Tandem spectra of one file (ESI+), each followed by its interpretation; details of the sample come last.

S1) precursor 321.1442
{"ms2": [[56.965,5],[71.049,6,"C4H7O+"],[81.070,4,"C6H9+"],[95.049,6,"C6H7O+"],[95.085,12,"C7H11+"],[99.044,10,"C5H7O2+"],[120.081,5,"C8H10N+"],[123.080,48,"C8H11O+"],[141.091,12,"C8H13O2+"],[149.071,9,"C8H9N2O+"],[177.066,5,"C9H9N2O2+"],[193.061,5,"C9H9N2O3+"],[235.071,12,"C11H11N2O4+"],[259.107,6,"C14H15N2O3+"],[279.082,11],[299.043,5],[303.133,12,"C16H19N2O4+"],[321.144,100,"precursor"]]}
Annotation: Formula only (level 4): C16H20N2O5, [M+H]+. Retention time: 2.3 min.

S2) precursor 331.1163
{"ms2": [[79.054,41,"C6H7+"],[95.049,36,"C6H7O+"],[107.049,100,"C7H7O+"],[119.049,15,"C8H7O+"],[121.028,12,"C7H5O2+"],[133.065,18,"C9H9O+"],[135.044,68,"C8H7O2+"],[161.059,19,"C10H9O2+"],[179.070,22,"C10H11O3+"],[206.063,13],[252.068,52],[253.071,13],[256.118,12],[266.995,44],[285.005,36],[290.010,58],[298.074,24],[299.077,11]]}
Annotation: Ion formula C18H19O6+; adduct and structure open. Retention time: 2.3 min.

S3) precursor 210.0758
{"ms2": [[55.054,31,"C4H7+"],[57.034,54,"C3H5O+"],[57.070,30,"C4H9+"],[81.070,84,"C6H9+"],[83.049,100,"C5H7O+"],[85.028,91,"C4H5O2+"],[91.054,40,"C7H7+"],[93.070,25,"C7H9+"],[95.049,67,"C6H7O+"],[95.085,69,"C7H11+"],[97.028,35,"C5H5O2+"],[101.060,90,"C5H9O2+"],[105.070,41,"C8H9+"],[111.044,26,"C6H7O2+"],[113.023,35,"C5H5O3+"],[123.080,27,"C8H11O+"],[177.054,81],[195.065,44]]}
Annotation: Best ion formula, uncertain: C10H12NO4+. Retention time: 1.8 min.

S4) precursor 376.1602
{"ms2": [[79.054,40,"C6H7+"],[85.028,10,"C4H5O2+"],[93.070,12,"C7H9+"],[95.049,80,"C6H7O+"],[95.085,10,"C7H11+"],[105.070,17,"C8H9+"],[107.049,100,"C7H7O+"],[113.059,11,"C6H9O2+"],[119.049,46,"C8H7O+"],[123.044,12,"C7H7O2+"],[123.080,21,"C8H11O+"],[133.064,17,"C9H9O+"],[135.044,61,"C8H7O2+"],[137.059,16,"C8H9O2+"],[153.054,30,"C8H9O3+"],[161.059,22,"C10H9O2+"],[179.070,25,"C10H11O3+"],[180.088,10]]}
Annotation: Ion C16H26NO9+, likely [M+NH4]+ of C16H22O9; structure open. Retention time: 1.8 min.

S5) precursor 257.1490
{"ms2": [[56.965,6],[60.045,43,"C2H6NO+"],[74.060,4,"C3H8NO+"],[86.096,79,"C5H12N+"],[95.049,16,"C6H7O+"],[98.060,33,"C5H8NO+"],[121.028,16,"C7H5O2+"],[133.065,5,"C9H9O+"],[137.060,25,"C8H9O2+"],[143.081,6,"C6H11N2O2+"],[151.074,13,"C9H11O2+"],[163.073,8],[165.088,5],[179.070,20,"C10H11O3+"],[197.081,4,"C10H13O4+"],[211.144,100,"C11H19N2O2+"],[212.147,6],[239.139,33,"C12H19N2O3+"]]}
Annotation: Ion formula C12H21N2O4+; adduct and structure open. Retention time: 2.3 min.

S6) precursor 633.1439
{"ms2": [[79.054,9,"C6H7+"],[91.054,14,"C7H7+"],[95.049,14,"C6H7O+"],[105.070,21,"C8H9+"],[107.049,8,"C7H7O+"],[116.966,9],[117.070,7,"C9H9+"],[119.049,19,"C8H7O+"],[121.028,100,"C7H5O2+"],[133.065,15,"C9H9O+"],[161.059,90,"C10H9O2+"],[189.002,37,"C6H5O7+"],[192.997,8,"C5H5O8+"],[202.982,11],[215.018,10,"C8H7O7+"],[218.977,8],[259.008,24,"C9H7O9+"],[277.018,10]]}
Annotation: Formula C29H28O16 ([M+H]+), rings plus double bonds: 16. No structure assigned. Retention time: 2.1 min.

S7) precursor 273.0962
{"ms2": [[58.065,34],[81.070,10,"C6H9+"],[95.049,7,"C6H7O+"],[97.028,8,"C5H5O2+"],[101.034,8],[121.065,8,"C8H9O+"],[123.117,11,"C9H15+"],[135.080,6,"C9H11O+"],[149.059,7,"C9H9O2+"],[163.075,10,"C10H11O2+"],[169.097,7],[179.070,8,"C10H11O3+"],[181.085,49,"C10H13O3+"],[191.070,31,"C11H11O3+"],[209.080,100,"C11H13O4+"],[210.084,7],[237.075,7,"C12H13O5+"],[255.086,74,"C12H15O6+"]]}
Annotation: Ion C12H17O7+, likely [M+H]+ of C12H16O7; structure open. Retention time: 2.5 min.

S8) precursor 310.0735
{"ms2": [[81.033,6,"C5H5O+"],[118.065,3,"C8H8N+"],[121.028,4,"C7H5O2+"],[146.060,4,"C9H8NO+"],[164.070,16,"C9H10NO2+"],[181.086,3,"C10H13O3+"],[188.070,4,"C11H10NO2+"],[206.026,3,"C10H8NO2S+"],[206.080,13,"C11H12NO3+"],[222.058,29,"C11H12NO2S+"],[250.052,5,"C12H12NO3S+"],[252.032,38,"C11H10NO4S+"],[252.069,6,"C12H14NO3S+"],[253.036,4],[264.068,12,"C13H14NO3S+"],[268.063,15,"C12H14NO4S+"],[292.063,5,"C14H14NO4S+"],[310.073,100,"precursor"]]}
Annotation: Ion C14H16NO5S+, likely [M+H]+ of C14H15NO5S; structure open. Retention time: 1.8 min.

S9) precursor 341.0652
{"ms2": [[121.026,6,"C5H6NaO2+"],[142.977,2,"C3H4NaO3S+"],[143.985,3],[144.993,19,"C3H6NaO3S+"],[161.060,5,"C10H9O2+"],[170.000,7],[179.071,2,"C10H11O3+"],[219.062,52,"C10H12NaO4+"],[220.066,3],[221.077,2,"C10H14NaO4+"],[266.048,6],[268.038,7,"C10H13NaO5S+•"],[310.074,4],[341.066,100,"precursor"]]}
Annotation: Ion C13H18NaO7S+, likely [M+Na]+ of C13H18O7S; structure open. Retention time: 2.2 min.

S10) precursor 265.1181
{"ms2": [[119.085,5,"C9H11+"],[120.081,100,"C8H10N+"],[135.080,10,"C9H11O+"],[159.080,5,"C11H11O+"],[159.116,5,"C12H15+"],[161.096,6,"C11H13O+"],[162.091,45,"C10H12NO+"],[165.091,5,"C10H13O2+"],[166.086,24,"C9H12NO2+"],[175.075,11,"C11H11O2+"],[175.111,6,"C12H15O+"],[187.111,7],[190.086,10,"C11H12NO2+"],[201.127,6],[203.106,9],[223.092,5],[229.122,5],[247.132,9]]}
Annotation: Ion C13H17N2O4+, likely [M+H]+ of C13H16N2O4; structure open. Likely class: Carboxylic acids and derivatives. Retention time: 2.5 min.
Structure candidates for C13H16N2O4 [M+H]+, most likely first: 2-[[(2S)-2-acetamido-3-phenylpropanoyl]amino]acetic acid, CC(=O)NC(Cc1ccccc1)C(=O)NCC(=O)O: 0.20; 2-[(2-acetamidoacetyl)amino]-3-phenylpropanoic acid, CC(=O)NCC(=O)NC(Cc1ccccc1)C(=O)O: 0.06; not listed: 0.74

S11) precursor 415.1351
{"ms2": [[58.065,8],[121.028,5,"C7H5O2+"],[214.107,4],[219.062,100,"C10H12NaO4+"],[220.066,7],[373.199,5],[415.133,12,"precursor"]]}
Annotation: Ion formula C20H24NaO8+; adduct and structure open. Retention time: 2.0 min.

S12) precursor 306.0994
{"ms2": [[81.070,52,"C6H9+"],[86.096,33],[95.049,20,"C6H7O+"],[99.044,18,"C5H7O2+"],[102.055,19],[113.060,49,"C6H9O2+"],[114.063,26],[121.028,23,"C7H5O2+"],[137.059,26,"C8H9O2+"],[139.039,18,"C7H7O3+"],[151.075,24,"C9H11O2+"],[173.063,20,"C8H13O2S+"],[179.070,100,"C10H11O3+"],[194.084,45,"C7H16NO3S+"],[197.081,85,"C10H13O4+"],[207.048,22,"C11H11O2S+"],[225.058,20,"C11H13O3S+"],[271.063,31,"C12H15O5S+"]]}
Annotation: Ion formula C12H20NO6S+; adduct and structure open. Retention time: 2.3 min.

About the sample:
Source: Alternaria
Instrument: Q Exactive
Study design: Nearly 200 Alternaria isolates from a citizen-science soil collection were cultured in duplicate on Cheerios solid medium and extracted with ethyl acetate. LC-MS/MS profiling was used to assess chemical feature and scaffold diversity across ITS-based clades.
This injection: method: C18 reverse phase, positive ESI, Q Exactive; time: 3 weeks; material: fungal culture extract; extract: ethyl acetate
Project: Chemical and Genetic Fungal Diversity
Tags: LCMS, ALTERNARIA
